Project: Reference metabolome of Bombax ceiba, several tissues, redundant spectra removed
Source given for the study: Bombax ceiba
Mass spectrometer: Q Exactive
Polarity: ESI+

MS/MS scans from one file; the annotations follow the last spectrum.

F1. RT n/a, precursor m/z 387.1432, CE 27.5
122.0362   9
137.0596   100 <C8H9O2+>
139.0388   9 <C7H7O3+>
151.0389   9 <C8H7O3+>
163.0390   4 <C9H7O3+>
167.0702   10 <C9H11O3+>
181.0493   27 <C9H9O4+>
191.0701   8 <C11H11O3+>
357.1325   11
387.1436   25 <precursor>
F2. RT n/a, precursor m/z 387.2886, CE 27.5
67.0550   22 <C5H7+>
79.0548   20 <C6H7+>
81.0705   37 <C6H9+>
91.0547   19 <C7H7+>
93.0705   22 <C7H9+>
95.0858   19 <C7H11+>
105.0701   28 <C8H9+>
107.0856   17 <C8H11+>
119.0856   18 <C9H11+>
133.1012   21 <C10H13+>
145.1010   16 <C11H13+>
337.2523   18 <C24H33O+ loss of CH6O2>
355.2627   100 <C24H35O2+ loss of CH4O>
387.2893   43 <precursor>
F3. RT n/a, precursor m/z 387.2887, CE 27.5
55.0550   46 <C4H7+>
67.0549   65 <C5H7+>
79.0549   66 <C6H7+>
81.0704   100 <C6H9+>
91.0546   57 <C7H7+>
93.0703   79 <C7H9+>
95.0860   53 <C7H11+>
105.0702   60 <C8H9+>
119.0854   42 <C9H11+>
131.0855   40 <C10H11+>
157.1011   45 <C12H13+>
177.1273   61 <C12H17O+>
355.2630   91 <C24H35O2+ loss of CH4O>
387.2899   53 <precursor>
F4. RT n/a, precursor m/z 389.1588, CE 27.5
55.0186   19 <C3H3O+>
123.0441   100 <C7H7O2+>
137.0595   23 <C8H9O2+>
139.0388   29 <C7H7O3+>
147.0439   30 <C9H7O2+>
151.0388   41 <C8H7O3+>
165.0545   19 <C9H9O3+>
177.0545   30 <C10H9O3+>
181.0493   47 <C9H9O4+>
193.0857   42 <C11H13O3+>
209.0807   26 <C11H13O4+>
345.1328   28 <C19H21O6+ loss of C2H4O>
371.1491   18 <C21H23O6+ loss of H2O>
389.1595   27 <precursor>
F5. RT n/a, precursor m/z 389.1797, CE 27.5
55.0550   57 <C4H7+>
67.0549   23 <C5H7+>
69.0342   25 <C4H5O+>
81.0340   100 <C5H5O+>
83.0860   32 <C6H11+>
97.0288   23 <C5H5O2+>
97.1015   74 <C7H13+>
107.0857   23 <C8H11+>
125.0961   70 <C8H13O+>
189.1119   85 <C9H17O4+>
227.1274   35 <C12H19O4+>
245.1379   27 <C12H21O5+>
273.1329   22 <C13H21O6+>
389.1805   36 <precursor>
F6. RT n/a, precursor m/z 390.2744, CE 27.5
69.0705   11 <C5H9+>
72.0814   5 <C4H10N+>
97.0651   4 <C6H9O+>
103.0544   11 <C8H7+>
115.0754   5 <C6H11O2+>
126.0913   10 <C7H12NO+>
131.0490   71 <C9H7O+>
154.1223   16 <C9H16NO+>
172.1329   37 <C9H18NO2+>
188.1067   41 <C12H14NO+>
202.1221   6 <C13H16NO+>
276.2068   5 <C16H26N3O+>
372.2636   6
390.2743   100 <precursor>
F7. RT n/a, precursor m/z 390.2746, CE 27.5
69.0706   15 <C5H9+>
72.0814   9 <C4H10N+>
97.0651   5 <C6H9O+>
103.0545   17 <C8H7+>
115.0756   6 <C6H11O2+>
126.0913   15 <C7H12NO+>
131.0490   63 <C9H7O+>
154.1224   25 <C9H16NO+>
172.1329   54 <C9H18NO2+>
188.1067   19 <C12H14NO+>
202.1222   7 <C13H16NO+>
276.2067   7 <C16H26N3O+>
372.2645   7 <C22H34N3O2+ loss of H2O>
390.2745   100 <precursor>
F8. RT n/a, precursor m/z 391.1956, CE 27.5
57.0343   16 <C3H5O+>
61.0292   48 <C2H5O2+>
67.0549   100 <C5H7+>
69.0342   22 <C4H5O+>
73.0290   24 <C3H5O2+>
81.0704   18 <C6H9+>
85.0290   47 <C4H5O2+>
91.0395   29 <C3H7O3+>
97.0288   41 <C5H5O2+>
109.1014   93 <C8H13+>
127.0389   21 <C6H7O3+>
149.0233   16 <C8H5O3+>
173.1172   64 <C9H17O3+>
229.1432   67 <C12H21O4+>
F9. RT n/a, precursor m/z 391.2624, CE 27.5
79.0548   28 <C6H7+>
81.0705   43 <C6H9+>
91.0547   47 <C7H7+>
93.0702   46 <C7H9+>
95.0496   36 <C6H7O+>
105.0701   87 <C8H9+>
107.0858   32 <C8H11+>
119.0857   70 <C9H11+>
131.0853   27 <C10H11+>
143.0856   35 <C11H11+>
145.1011   51 <C11H13+>
157.1011   49 <C12H13+>
183.1165   28 <C14H15+>
391.2626   100 <precursor>
F10. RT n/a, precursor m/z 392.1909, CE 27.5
70.0658   30
74.0607   32
84.0449   10
84.0812   10
85.0289   9 <C4H5O2+>
86.0969   21
107.0493   42 <C7H7O+>
120.0810   10
135.0803   12 <C9H11O+>
136.0756   9
163.0752   33 <C10H11O2+>
167.0701   100 <C9H11O3+>
195.1013   26 <C11H15O3+>
213.1119   93 <C11H17O4+>
F11. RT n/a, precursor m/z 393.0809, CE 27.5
257.0443   22 <C14H9O5+>
263.0181   8 <C12H7O7+>
271.0594   11
273.0388   100 <C14H9O6+>
285.0395   18 <C15H9O6+>
287.0537   15
297.0384   10
299.0544   28
303.0496   40 <C15H11O7+ loss of C3H6O3>
311.0545   38 <C17H11O6+ loss of CH6O4>
327.0491   41
339.0494   54 <C18H11O7+ loss of 3 H2O>
357.0599   98 <C18H13O8+ loss of 2 H2O>
375.0705   9 <C18H15O9+ loss of H2O>
F12. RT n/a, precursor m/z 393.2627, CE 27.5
67.0550   23 <C5H7+>
79.0548   28 <C6H7+>
81.0704   25 <C6H9+>
91.0547   38 <C7H7+>
93.0703   30 <C7H9+>
105.0702   38 <C8H9+>
117.0701   30 <C9H9+>
119.0856   28 <C9H11+>
131.0855   41 <C10H11+>
145.1010   29 <C11H13+>
273.2212   25 <C19H29O+>
301.2158   100 <C20H29O2+ loss of C3H8O3>
375.2525   69 <C23H35O4+ loss of H2O>
393.2622   26 <precursor>

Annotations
F1 (387.1432): Composition C21H23O7+; not identified further.
F2 (387.2886): Composition C25H39O3+; not identified further.
F3 (387.2887): Composition C25H39O3+; not identified further.
F4 (389.1588): Ion C21H25O7+, likely [M+H]+ of C21H24O7; structure open.
F5 (389.1797): Composition C18H29O9+; not identified further.
F6 (390.2744): Ion C22H36N3O3+, likely [M+H]+ of C22H35N3O3; structure open.
F7 (390.2746): Ion C22H36N3O3+, likely [M+H]+ of C22H35N3O3; structure open. Confidence 0.94.
F8 (391.1956): Composition C18H31O9+; not identified further.
F9 (391.2624): Best ion formula, uncertain: C27H35O2+. Confidence 0.81.
F10 (392.1909): Composition C17H30NO9+; not identified further.
F11 (393.0809): Ion C18H17O10+, likely [M+H]+ of C18H16O10; structure open. Likely class: Benzopyrans. Confidence 0.96.
F12 (393.2627): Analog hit: alprostadil | CCCCCC(O)C=CC1C(O)CC(=O)C1CCCCCCC(=O)O | [M+H-H2O]+ | delta +56.0262 | +C3H4O. Ion formula C23H37O5+. The link is tentative.
